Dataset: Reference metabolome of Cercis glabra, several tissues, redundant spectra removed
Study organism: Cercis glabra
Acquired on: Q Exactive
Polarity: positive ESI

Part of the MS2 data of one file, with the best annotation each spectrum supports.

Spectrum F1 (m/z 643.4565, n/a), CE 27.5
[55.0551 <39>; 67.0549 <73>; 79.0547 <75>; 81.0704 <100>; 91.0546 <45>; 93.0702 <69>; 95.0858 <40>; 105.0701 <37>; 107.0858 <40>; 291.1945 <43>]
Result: Ion formula C39H63O7+; adduct and structure open.
Peak assignments: 55.0551: C4H7+ | 67.0549: C5H7+ | 79.0547: C6H7+ | 81.0704: C6H9+ | 91.0546: C7H7+ | 93.0702: C7H9+ | 95.0858: C7H11+ | 105.0701: C8H9+ | 107.0858: C8H11+ | 291.1945: C18H27O3+

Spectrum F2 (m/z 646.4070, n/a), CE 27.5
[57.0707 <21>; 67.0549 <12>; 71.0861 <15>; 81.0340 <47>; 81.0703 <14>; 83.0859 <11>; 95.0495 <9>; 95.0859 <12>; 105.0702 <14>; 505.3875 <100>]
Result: Ion formula C33H61NO9P+; adduct and structure open. Likely class: Glycerophospholipids.
Peak assignments: 57.0707: C4H9+ | 67.0549: C5H7+ | 71.0861: C5H11+ | 81.0340: C5H5O+ | 81.0703: C6H9+ | 83.0859: C6H11+ | 95.0495: C6H7O+ | 95.0859: C7H11+ | 105.0702: C8H9+ | 505.3875: C31H53O5+ (loss of C2H8NO4P)

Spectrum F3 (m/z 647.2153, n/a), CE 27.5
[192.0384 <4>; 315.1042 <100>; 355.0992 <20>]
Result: Ion C26H40NaO17+, likely [M+Na]+ of C26H40O17; structure open. Likely class: Organooxygen compounds.
Peak assignments: 315.1042: C12H20NaO8+ | 355.0992: C14H20NaO9+

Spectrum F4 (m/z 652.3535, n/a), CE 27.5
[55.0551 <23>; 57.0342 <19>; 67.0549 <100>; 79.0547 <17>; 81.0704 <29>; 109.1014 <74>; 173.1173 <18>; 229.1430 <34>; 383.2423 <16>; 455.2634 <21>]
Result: Ion C30H54NO14+, likely [M+NH4]+ of C30H50O14; structure open.
Peak assignments: 55.0551: C4H7+ | 57.0342: C3H5O+ | 67.0549: C5H7+ | 79.0547: C6H7+ | 81.0704: C6H9+ | 109.1014: C8H13+ | 173.1173: C9H17O3+ | 229.1430: C12H21O4+ | 383.2423: C21H35O6+ | 455.2634: C24H39O8+ (loss of C6H15NO6)

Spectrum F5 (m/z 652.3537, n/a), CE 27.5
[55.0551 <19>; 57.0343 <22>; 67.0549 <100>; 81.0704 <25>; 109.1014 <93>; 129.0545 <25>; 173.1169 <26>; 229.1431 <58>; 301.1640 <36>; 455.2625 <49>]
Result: Ion C30H54NO14+, likely [M+NH4]+ of C30H50O14; structure open.
Peak assignments: 55.0551: C4H7+ | 57.0343: C3H5O+ | 67.0549: C5H7+ | 81.0704: C6H9+ | 109.1014: C8H13+ | 129.0545: C6H9O3+ | 173.1169: C9H17O3+ | 229.1431: C12H21O4+ | 301.1640: C15H25O6+ | 455.2625: C24H39O8+ (loss of C6H15NO6)

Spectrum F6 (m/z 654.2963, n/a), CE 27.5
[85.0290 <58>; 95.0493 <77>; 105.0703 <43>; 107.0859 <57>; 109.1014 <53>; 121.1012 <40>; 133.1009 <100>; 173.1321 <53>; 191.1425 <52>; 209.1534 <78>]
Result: Ion C28H48NO16+, likely [M+NH4]+ of C28H44O16; structure open.
Peak assignments: 85.0290: C4H5O2+ | 95.0493: C6H7O+ | 105.0703: C8H9+ | 107.0859: C8H11+ | 109.1014: C8H13+ | 121.1012: C9H13+ | 133.1009: C10H13+ | 173.1321: C13H17+ | 191.1425: C13H19O+ | 209.1534: C13H21O2+

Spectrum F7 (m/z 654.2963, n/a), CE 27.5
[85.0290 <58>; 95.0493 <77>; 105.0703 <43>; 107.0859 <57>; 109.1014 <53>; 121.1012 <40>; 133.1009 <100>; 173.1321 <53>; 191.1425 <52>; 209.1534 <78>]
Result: Ion C28H48NO16+, likely [M+NH4]+ of C28H44O16; structure open.
Peak assignments: 85.0290: C4H5O2+ | 95.0493: C6H7O+ | 105.0703: C8H9+ | 107.0859: C8H11+ | 109.1014: C8H13+ | 121.1012: C9H13+ | 133.1009: C10H13+ | 173.1321: C13H17+ | 191.1425: C13H19O+ | 209.1534: C13H21O2+

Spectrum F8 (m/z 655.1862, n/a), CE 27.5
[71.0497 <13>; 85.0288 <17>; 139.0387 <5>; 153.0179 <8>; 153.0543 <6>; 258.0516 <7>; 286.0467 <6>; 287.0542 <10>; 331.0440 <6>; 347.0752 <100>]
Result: Ion formula C29H35O17+; adduct and structure open. Likely class: Flavonoids.
Peak assignments: 71.0497: C4H7O+ | 85.0288: C4H5O2+ | 139.0387: C7H7O3+ | 153.0179: C7H5O4+ | 153.0543: C8H9O3+ | 287.0542: C15H11O6+ | 331.0440: C16H11O8+ | 347.0752: C17H15O8+

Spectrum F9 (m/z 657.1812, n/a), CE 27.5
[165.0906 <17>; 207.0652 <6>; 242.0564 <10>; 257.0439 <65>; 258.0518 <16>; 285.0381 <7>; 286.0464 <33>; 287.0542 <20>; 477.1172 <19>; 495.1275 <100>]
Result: Ion C32H33O15+, likely [M+H]+ of C32H32O15; structure open.
Peak assignments: 165.0906: C10H13O2+ | 207.0652: C11H11O4+ | 257.0439: C14H9O5+ | 258.0518: C14H10O5+• | 286.0464: C15H10O6+• | 287.0542: C15H11O6+ | 477.1172: C26H21O9+ (loss of C6H12O6) | 495.1275: C26H23O10+ (loss of C6H10O5)

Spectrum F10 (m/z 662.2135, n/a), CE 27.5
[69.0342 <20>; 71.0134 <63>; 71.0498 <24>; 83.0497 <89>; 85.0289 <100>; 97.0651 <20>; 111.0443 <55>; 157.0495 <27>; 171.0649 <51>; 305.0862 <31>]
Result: Ion C24H40NO20+, likely [M+NH4]+ of C24H36O20; structure open. Likely class: Organooxygen compounds.
Peak assignments: 69.0342: C4H5O+ | 71.0134: C3H3O2+ | 71.0498: C4H7O+ | 83.0497: C5H7O+ | 85.0289: C4H5O2+ | 97.0651: C6H9O+ | 111.0443: C6H7O2+ | 157.0495: C7H9O4+ | 171.0649: C8H11O4+ | 305.0862: C12H17O9+

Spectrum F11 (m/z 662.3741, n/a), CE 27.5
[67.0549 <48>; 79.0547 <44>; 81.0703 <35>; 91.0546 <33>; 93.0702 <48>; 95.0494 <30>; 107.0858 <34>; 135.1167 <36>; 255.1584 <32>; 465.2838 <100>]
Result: Ion C32H56NO13+, likely [M+NH4]+ of C32H52O13; structure open.
Peak assignments: 67.0549: C5H7+ | 79.0547: C6H7+ | 81.0703: C6H9+ | 91.0546: C7H7+ | 93.0702: C7H9+ | 95.0494: C6H7O+ | 107.0858: C8H11+ | 135.1167: C10H15+ | 255.1584: C14H23O4+ | 465.2838: C26H41O7+ (loss of C6H15NO6)

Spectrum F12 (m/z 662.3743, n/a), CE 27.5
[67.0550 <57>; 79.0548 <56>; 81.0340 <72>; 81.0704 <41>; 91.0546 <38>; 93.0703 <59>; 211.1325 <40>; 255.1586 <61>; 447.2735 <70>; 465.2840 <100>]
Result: Ion C32H56NO13+, likely [M+NH4]+ of C32H52O13; structure open.
Peak assignments: 67.0550: C5H7+ | 79.0548: C6H7+ | 81.0340: C5H5O+ | 81.0704: C6H9+ | 91.0546: C7H7+ | 93.0703: C7H9+ | 211.1325: C12H19O3+ | 255.1586: C14H23O4+ | 465.2840: C26H41O7+ (loss of C6H15NO6)

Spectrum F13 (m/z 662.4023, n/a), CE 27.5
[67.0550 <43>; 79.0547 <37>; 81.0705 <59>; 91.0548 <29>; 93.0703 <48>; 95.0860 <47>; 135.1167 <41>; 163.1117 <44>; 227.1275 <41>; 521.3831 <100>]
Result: Ion formula C33H61NO10P+; adduct and structure open. Likely class: Glycerophospholipids.
Peak assignments: 67.0550: C5H7+ | 79.0547: C6H7+ | 81.0705: C6H9+ | 91.0548: C7H7+ | 93.0703: C7H9+ | 95.0860: C7H11+ | 135.1167: C10H15+ | 163.1117: C11H15O+ | 227.1275: C12H19O4+ | 521.3831: C31H53O6+ (loss of C2H8NO4P)

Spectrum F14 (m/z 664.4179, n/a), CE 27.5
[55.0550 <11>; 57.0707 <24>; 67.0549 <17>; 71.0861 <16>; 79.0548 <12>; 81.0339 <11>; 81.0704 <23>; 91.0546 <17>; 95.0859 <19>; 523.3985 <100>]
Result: Ion formula C33H63NO10P+; adduct and structure open. Likely class: Glycerophospholipids.
Peak assignments: 55.0550: C4H7+ | 57.0707: C4H9+ | 67.0549: C5H7+ | 71.0861: C5H11+ | 79.0548: C6H7+ | 81.0339: C5H5O+ | 81.0704: C6H9+ | 91.0546: C7H7+ | 95.0859: C7H11+ | 523.3985: C31H55O6+ (loss of C2H8NO4P)

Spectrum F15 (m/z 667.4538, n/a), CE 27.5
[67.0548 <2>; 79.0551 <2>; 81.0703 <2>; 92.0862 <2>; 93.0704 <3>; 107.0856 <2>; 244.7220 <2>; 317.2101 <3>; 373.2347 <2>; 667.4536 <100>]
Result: Ion C39H64NaO7+, likely [M+Na]+ of C39H64O7; structure open.
Chance of each structure for C39H64O7 [M+Na]+: DG(9D3/9D3/0:0), CCCc1oc(CCCCCCCCC(=O)OCC(CO)OC(=O)CCCCCCCCc2oc(CCC)c(C)c2C)c(C)c1C (0.41) | CCCCCCc1ccc(CCCCCCCC(=O)OCC(O)COC(=O)CCCCCCCc2ccc(CCCCCC)o2)o1 (0.07) | CCCc1oc(CCCCCCCCC(=O)OCC(O)COC(=O)CCCCCCCCc2oc(CCC)c(C)c2C)c(C)c1C (in silico) (0.04) | other (0.48)
Peak assignments: 67.0548: C5H7+ | 79.0551: C6H7+ | 81.0703: C6H9+ | 93.0704: C7H9+ | 107.0856: C8H11+ | 373.2347: C21H34NaO4+ | 667.4536: C39H64NaO7+ precursor

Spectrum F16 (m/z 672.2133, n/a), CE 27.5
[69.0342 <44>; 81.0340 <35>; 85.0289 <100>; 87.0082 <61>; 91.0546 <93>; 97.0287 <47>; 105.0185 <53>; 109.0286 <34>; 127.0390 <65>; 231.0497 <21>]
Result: Ion C29H38NO17+, likely [M+NH4]+ of C29H34O17; structure open. Likely class: Organooxygen compounds.
Peak assignments: 69.0342: C4H5O+ | 81.0340: C5H5O+ | 85.0289: C4H5O2+ | 87.0082: C3H3O3+ | 91.0546: C7H7+ | 97.0287: C5H5O2+ | 105.0185: C3H5O4+ | 109.0286: C6H5O2+ | 127.0390: C6H7O3+ | 231.0497: C9H11O7+

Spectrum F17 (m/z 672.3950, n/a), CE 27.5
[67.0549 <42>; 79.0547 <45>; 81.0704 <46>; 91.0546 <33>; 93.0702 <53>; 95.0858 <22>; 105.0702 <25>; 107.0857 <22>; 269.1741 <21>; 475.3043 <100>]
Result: Ion C34H58NO12+, likely [M+NH4]+ of C34H54O12; structure open.
Peak assignments: 67.0549: C5H7+ | 79.0547: C6H7+ | 81.0704: C6H9+ | 91.0546: C7H7+ | 93.0702: C7H9+ | 95.0858: C7H11+ | 105.0702: C8H9+ | 107.0857: C8H11+ | 269.1741: C15H25O4+ | 475.3043: C28H43O6+ (loss of C6H15NO6)

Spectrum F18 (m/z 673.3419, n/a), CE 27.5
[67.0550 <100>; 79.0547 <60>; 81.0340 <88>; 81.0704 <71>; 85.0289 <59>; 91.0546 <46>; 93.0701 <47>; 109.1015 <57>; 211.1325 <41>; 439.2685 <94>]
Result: Ion formula C33H53O14+; adduct and structure open.
Peak assignments: 67.0550: C5H7+ | 79.0547: C6H7+ | 81.0340: C5H5O+ | 81.0704: C6H9+ | 85.0289: C4H5O2+ | 91.0546: C7H7+ | 93.0701: C7H9+ | 109.1015: C8H13+ | 211.1325: C12H19O3+ | 439.2685: C24H39O7+

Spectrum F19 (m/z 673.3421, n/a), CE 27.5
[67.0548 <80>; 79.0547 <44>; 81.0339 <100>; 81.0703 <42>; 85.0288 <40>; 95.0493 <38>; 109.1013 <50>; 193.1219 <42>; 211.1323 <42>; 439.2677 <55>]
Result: Ion formula C33H53O14+; adduct and structure open.
Peak assignments: 67.0548: C5H7+ | 79.0547: C6H7+ | 81.0339: C5H5O+ | 81.0703: C6H9+ | 85.0288: C4H5O2+ | 95.0493: C6H7O+ | 109.1013: C8H13+ | 193.1219: C12H17O2+ | 211.1323: C12H19O3+ | 439.2677: C24H39O7+

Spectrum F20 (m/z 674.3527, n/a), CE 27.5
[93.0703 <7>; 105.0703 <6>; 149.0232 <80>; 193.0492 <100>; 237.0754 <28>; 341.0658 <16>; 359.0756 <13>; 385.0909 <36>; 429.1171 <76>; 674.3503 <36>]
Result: Ion formula C36H52NO11+; adduct and structure open.
Peak assignments: 93.0703: C7H9+ | 105.0703: C8H9+ | 149.0232: C8H5O3+ | 193.0492: C10H9O4+ | 237.0754: C12H13O5+ | 341.0658: C18H13O7+ | 359.0756: C18H15O8+ | 385.0909: C20H17O8+ | 429.1171: C22H21O9+ | 674.3503: C36H52NO11+ precursor

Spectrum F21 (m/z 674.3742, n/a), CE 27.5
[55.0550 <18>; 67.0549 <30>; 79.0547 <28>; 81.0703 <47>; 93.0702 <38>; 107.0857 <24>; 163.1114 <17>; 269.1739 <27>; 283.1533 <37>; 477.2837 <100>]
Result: Ion C33H56NO13+, likely [M+NH4]+ of C33H52O13; structure open.
Peak assignments: 55.0550: C4H7+ | 67.0549: C5H7+ | 79.0547: C6H7+ | 81.0703: C6H9+ | 93.0702: C7H9+ | 107.0857: C8H11+ | 163.1114: C11H15O+ | 269.1739: C15H25O4+ | 283.1533: C15H23O5+ | 477.2837: C27H41O7+ (loss of C6H15NO6)

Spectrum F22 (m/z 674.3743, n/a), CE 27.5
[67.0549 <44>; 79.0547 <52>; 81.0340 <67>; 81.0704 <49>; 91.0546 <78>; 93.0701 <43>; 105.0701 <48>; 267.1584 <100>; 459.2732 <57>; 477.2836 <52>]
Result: Ion C33H56NO13+, likely [M+NH4]+ of C33H52O13; structure open.
Peak assignments: 67.0549: C5H7+ | 79.0547: C6H7+ | 81.0340: C5H5O+ | 81.0704: C6H9+ | 91.0546: C7H7+ | 93.0701: C7H9+ | 105.0701: C8H9+ | 267.1584: C15H23O4+ | 477.2836: C27H41O7+ (loss of C6H15NO6)

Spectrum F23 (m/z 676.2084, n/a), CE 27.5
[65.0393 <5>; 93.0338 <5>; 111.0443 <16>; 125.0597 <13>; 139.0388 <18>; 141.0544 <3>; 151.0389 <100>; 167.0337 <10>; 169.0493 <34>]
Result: Ion C28H38NO18+, likely [M+NH4]+ of C28H34O18; structure open.
Peak assignments: 65.0393: C5H5+ | 93.0338: C6H5O+ | 111.0443: C6H7O2+ | 125.0597: C7H9O2+ | 139.0388: C7H7O3+ | 151.0389: C8H7O3+ | 167.0337: C8H7O4+ | 169.0493: C8H9O4+

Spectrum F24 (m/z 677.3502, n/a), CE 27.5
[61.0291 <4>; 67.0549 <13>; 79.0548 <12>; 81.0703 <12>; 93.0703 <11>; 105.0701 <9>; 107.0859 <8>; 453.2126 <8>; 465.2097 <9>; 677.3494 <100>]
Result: Ion formula probably C34H54NaO12+.
Peak assignments: 61.0291: C2H5O2+ | 67.0549: C5H7+ | 79.0548: C6H7+ | 81.0703: C6H9+ | 93.0703: C7H9+ | 105.0701: C8H9+ | 107.0859: C8H11+ | 453.2126: C23H33O9+ | 465.2097: C22H34NaO9+ | 677.3494: C34H54NaO12+ precursor

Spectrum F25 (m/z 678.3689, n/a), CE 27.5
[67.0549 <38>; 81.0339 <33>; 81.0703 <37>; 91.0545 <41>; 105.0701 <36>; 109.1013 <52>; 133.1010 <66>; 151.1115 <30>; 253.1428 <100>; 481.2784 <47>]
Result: Ion C32H56NO14+, likely [M+NH4]+ of C32H52O14; structure open.
Peak assignments: 67.0549: C5H7+ | 81.0339: C5H5O+ | 81.0703: C6H9+ | 91.0545: C7H7+ | 105.0701: C8H9+ | 109.1013: C8H13+ | 133.1010: C10H13+ | 151.1115: C10H15O+ | 253.1428: C14H21O4+ | 481.2784: C26H41O8+ (loss of C6H15NO6)

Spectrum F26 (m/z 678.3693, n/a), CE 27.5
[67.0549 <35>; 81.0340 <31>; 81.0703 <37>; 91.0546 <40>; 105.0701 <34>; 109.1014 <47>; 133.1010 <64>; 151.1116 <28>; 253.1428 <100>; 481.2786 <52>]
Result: Ion C32H56NO14+, likely [M+NH4]+ of C32H52O14; structure open.
Peak assignments: 67.0549: C5H7+ | 81.0340: C5H5O+ | 81.0703: C6H9+ | 91.0546: C7H7+ | 105.0701: C8H9+ | 109.1014: C8H13+ | 133.1010: C10H13+ | 151.1116: C10H15O+ | 253.1428: C14H21O4+ | 481.2786: C26H41O8+ (loss of C6H15NO6)

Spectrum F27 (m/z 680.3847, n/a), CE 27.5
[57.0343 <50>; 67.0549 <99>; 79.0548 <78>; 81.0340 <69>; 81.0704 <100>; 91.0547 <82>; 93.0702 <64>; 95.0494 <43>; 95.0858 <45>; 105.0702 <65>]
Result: Ion C32H58NO14+, likely [M+NH4]+ of C32H54O14; structure open.
Peak assignments: 57.0343: C3H5O+ | 67.0549: C5H7+ | 79.0548: C6H7+ | 81.0340: C5H5O+ | 81.0704: C6H9+ | 91.0547: C7H7+ | 93.0702: C7H9+ | 95.0494: C6H7O+ | 95.0858: C7H11+ | 105.0702: C8H9+

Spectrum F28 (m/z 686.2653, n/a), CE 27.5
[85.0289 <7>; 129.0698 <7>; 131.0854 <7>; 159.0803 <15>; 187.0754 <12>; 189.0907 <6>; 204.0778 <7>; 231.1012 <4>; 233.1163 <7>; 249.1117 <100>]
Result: Ion C31H44NO16+, likely [M+NH4]+ of C31H40O16; structure open.
Chance of each structure for C31H40O16 [M+NH4]+: COc1cc(C2c3c(cc(OC)c(O)c3OC)CC(CO)C2COC2OC(COC(=O)CC(=O)O)C(O)C(O)C2O)cc(OC)c1O (in silico) (0.07) | COc1cc(C2c3c(cc(OC)c(O)c3OC)CC(COC3OC(COC(=O)CC(=O)O)C(O)C(O)C3O)C2CO)cc(OC)c1O (in silico) (0.03) | other (0.90)
Peak assignments: 85.0289: C4H5O2+ | 129.0698: C10H9+ | 131.0854: C10H11+ | 159.0803: C11H11O+ | 187.0754: C12H11O2+ | 189.0907: C12H13O2+ | 231.1012: C14H15O3+ | 249.1117: C14H17O4+

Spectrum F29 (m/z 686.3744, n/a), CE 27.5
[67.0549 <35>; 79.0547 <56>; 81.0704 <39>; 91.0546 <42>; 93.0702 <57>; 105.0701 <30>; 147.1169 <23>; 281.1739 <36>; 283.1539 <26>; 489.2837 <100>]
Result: Ion C34H56NO13+, likely [M+NH4]+ of C34H52O13; structure open.
Peak assignments: 67.0549: C5H7+ | 79.0547: C6H7+ | 81.0704: C6H9+ | 91.0546: C7H7+ | 93.0702: C7H9+ | 105.0701: C8H9+ | 147.1169: C11H15+ | 281.1739: C16H25O4+ | 283.1539: C15H23O5+ | 489.2837: C28H41O7+ (loss of C6H15NO6)

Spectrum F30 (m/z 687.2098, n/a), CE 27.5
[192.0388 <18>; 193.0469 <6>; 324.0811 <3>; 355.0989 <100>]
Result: Ion formula C28H40NaO18+; adduct and structure open. Likely class: Organooxygen compounds.
Peak assignments: 192.0388: C8H9NaO4+• | 193.0469: C8H10NaO4+ | 355.0989: C14H20NaO9+
